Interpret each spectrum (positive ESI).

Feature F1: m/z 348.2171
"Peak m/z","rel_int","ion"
"91.0542","108","C7H7+"
"117.0700","147","C9H9+"
"120.0809","142","C8H10N+"
"121.0649","181","C8H9O+"
"141.0698","105","C11H9+"
"143.0857","1000","C11H11+"
"145.1013","210",""
"157.1012","122","C12H13+"
"160.1122","270","C11H14N+"
"174.1279","106","C12H16N+"
"235.1483","268","C18H19+"
"253.1587","464","C18H21O+"
"270.1852","178","C18H24NO+"
"312.1954","376","C20H26NO2+"
Result: The ion is C20H30NO4+. Estimated probability 1.00. Retention 428 s.

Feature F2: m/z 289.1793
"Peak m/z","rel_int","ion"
"85.0650","126","C5H9O+"
"135.0806","109","C9H11O+"
"171.1171","107","C13H15+"
"175.0756","105","C11H11O2+"
"185.1328","121","C14H17+"
"187.1119","126","C13H15O+"
"189.1276","149","C13H17O+"
"205.1226","165","C13H17O2+"
"213.1278","242","C15H17O+"
"219.1383","169","C14H19O2+"
"229.1584","227","C16H21O+"
"231.1383","854","C15H19O2+"
"271.1691","374","C18H23O2+"
"289.1793","1000","C18H25O3+ (precursor)"
Result: The ion is C18H25O3+. Estimated probability 1.00. Retention 431 s.

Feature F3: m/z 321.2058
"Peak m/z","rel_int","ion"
"105.0701","450","C8H9+"
"107.0857","485","C8H11+"
"119.0858","467","C9H11+"
"131.0857","826","C10H11+"
"145.1012","1000",""
"159.1174","448","C12H15+"
"169.1010","424","C13H13+"
"187.1485","677","C14H19+"
"211.1486","607","C16H19+"
"229.1593","762","C16H21O+"
"257.1534","481","C17H21O2+"
"261.1488","440","C16H21O3+"
"303.1588","837",""
"321.2055","487","C19H29O4+ (precursor)"
Result: The ion is C19H29O4+. Estimated probability 1.00. Retention 431 s.

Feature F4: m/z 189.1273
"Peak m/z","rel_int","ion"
"105.0700","53","C8H9+"
"119.0857","97","C9H11+"
"131.0855","27","C10H11+"
"133.0648","25","C9H9O+"
"133.1012","29",""
"143.0858","36","C11H11+"
"145.1013","181",""
"147.0805","45","C10H11O+"
"147.1169","168","C11H15+"
"156.0936","260","C12H12+•"
"159.1170","118","C12H15+"
"171.1170","620","C13H15+"
"174.1040","60",""
"189.1275","1000","C13H17O+ (precursor)"
Result: The ion is C13H17O+. Estimated probability 1.00. Retention 429 s.

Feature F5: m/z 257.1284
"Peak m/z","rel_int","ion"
"184.1122","71","C13H14N+"
"197.0831","74","C13H11NO+•"
"200.0940","124","C12H12N2O+•"
"201.1390","82","C13H17N2+"
"212.1072","200","C14H14NO+"
"214.1071","64",""
"228.0893","416","C13H12N2O2+•"
"229.0981","376","C13H13N2O2+"
"229.1336","636","C14H17N2O+"
"239.1185","69","C15H15N2O+"
"240.1021","68","C15H14NO2+"
"241.0972","94","C14H13N2O2+"
"242.1052","630","C14H14N2O2+•"
"257.1287","1000","C15H17N2O2+ (precursor)"
Result: The ion is C15H17N2O2+. Estimated probability 1.00. Retention 435 s.

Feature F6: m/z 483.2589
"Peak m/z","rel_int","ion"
"91.0543","240","C7H7+"
"105.0700","337","C8H9+"
"117.0699","257","C9H9+"
"119.0857","254","C9H11+"
"131.0856","758","C10H11+"
"133.1012","278",""
"143.0856","257","C11H11+"
"145.1013","1000",""
"169.1013","315","C13H13+"
"187.1482","255","C14H19+"
"201.1640","282","C15H21+"
"211.1483","459","C16H19+"
"229.1589","673","C16H21O+"
"321.2061","643","C19H29O4+"
Result: The ion is C25H39O9+. Estimated probability 0.98. Retention 430 s.

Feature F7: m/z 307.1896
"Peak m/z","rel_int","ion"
"107.0855","108","C8H11+"
"109.0647","122","C7H9O+"
"119.0855","115","C9H11+"
"123.0804","149","C8H11O+"
"131.0856","95","C10H11+"
"133.1012","114",""
"145.1012","161",""
"151.0755","1000","C9H11O2+"
"189.1274","313","C13H17O+"
"207.1380","438","C13H19O2+"
"233.1174","117","C14H17O3+"
"271.1690","92","C18H23O2+"
"289.1795","272","C18H25O3+"
"307.1896","438","C18H27O4+ (precursor)"
Result: The ion is C18H27O4+. Estimated probability 1.00. Retention 427 s.

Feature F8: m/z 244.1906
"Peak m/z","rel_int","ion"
"81.0701","81","C6H9+"
"83.0857","65","C6H11+"
"93.0699","33",""
"95.0856","74","C7H11+"
"97.1013","46","C7H13+"
"107.0856","65","C8H11+"
"121.1012","53",""
"163.1483","149","C12H19+"
"173.1326","44","C13H17+"
"180.1747","303","C12H22N+"
"181.1587","62","C12H21O+"
"198.1851","49","C12H24NO+"
"208.1696","44","C13H22NO+"
"226.1804","1000","C13H24NO2+"
Result: Likely formula C13H25NO3 ([M+H]+, ion C13H26NO3+). Estimated probability 0.99. Retention 439 s.
Candidates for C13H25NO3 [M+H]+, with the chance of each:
- 13-amino-13-oxotridecanoic acid, NC(=O)CCCCCCCCCCCC(=O)O (in silico): 0.21
- none of these: 0.79

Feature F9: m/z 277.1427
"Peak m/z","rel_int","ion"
"93.0333","27","C6H5O+"
"95.0491","103","C6H7O+"
"111.0439","32","C6H7O2+"
"119.0854","24",""
"122.0362","32",""
"139.0390","630","C7H7O3+"
"161.0959","23",""
"171.1166","23",""
"175.0754","501","C11H11O2+"
"189.1273","175","C13H17O+"
"231.1380","195","C15H19O2+"
"233.1535","33","C15H21O2+"
"259.1316","58",""
"277.1429","1000","C16H21O4+ (precursor)"
Result: The ion is C16H21O4+. Estimated probability 1.00. Retention 440 s.

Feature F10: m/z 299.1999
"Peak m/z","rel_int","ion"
"93.0700","194","C7H9+"
"95.0856","252","C7H11+"
"105.0700","185","C8H9+"
"119.0854","204","C9H11+"
"129.0699","195","C10H9+"
"133.1012","144",""
"143.0857","206","C11H11+"
"145.1014","187",""
"157.1015","240","C12H13+"
"169.1015","172","C13H13+"
"171.1176","241","C13H15+"
"183.1169","166","C14H15+"
"197.1319","150","C15H17+"
"299.2005","1000","C20H27O2+ (precursor)"
Result: The ion is C20H27O2+. Estimated probability 1.00. Retention 438 s.

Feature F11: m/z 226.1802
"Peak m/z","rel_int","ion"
"81.0701","249","C6H9+"
"83.0857","222","C6H11+"
"93.0699","105","C7H9+"
"95.0856","222","C7H11+"
"97.1012","158","C7H13+"
"107.0856","179","C8H11+"
"121.1012","194",""
"163.1483","347","C12H19+"
"173.1325","86","C13H17+"
"180.1748","735","C12H22N+"
"181.1588","117","C12H21O+"
"198.1854","102",""
"208.1697","75","C13H22NO+"
"226.1804","1000","C13H24NO2+ (precursor)"
Result: Level 3: related to the [M+H-H2O]+ ion of Brassylic acid, O=C(O)CCCCCCCCCCCC(=O)O, with +HN -O (-0.9840 Da). Ion formula C13H24NO2+. Suggests O replaced by NH (such as acid to amide). The scaffold is a hypothesis. Possibly an in-source product of F8. Retention 439 s.

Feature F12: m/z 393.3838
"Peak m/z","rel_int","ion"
"81.0701","498","C6H9+"
"93.0699","97","C7H9+"
"95.0855","202","C7H11+"
"107.0855","86","C8H11+"
"109.1012","78","C8H13+"
"121.1013","78",""
"137.1326","129","C10H17+"
"140.1434","181","C9H18N+"
"149.1326","75","C11H17+"
"157.1700","149","C9H21N2+"
"322.3100","108","C21H40NO+"
"329.1740","61",""
"375.1795","86",""
"393.3840","1000","C25H49N2O+ (precursor)"
Result: Likely formula C25H48N2O ([M+H]+, ion C25H49N2O+). Estimated probability 0.84. Retention 441 s.

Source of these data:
Source given for the study: environmental samples
Mass spectrometer: Q Exactive
This injection: material: seawater dissolved organic matter; extract: PPL solid-phase extraction, methanol elution; method: C18 reverse phase, positive ESI, Q Exactive; latitude and longitude as deposited: 34.85 N, 121.58 W
Study: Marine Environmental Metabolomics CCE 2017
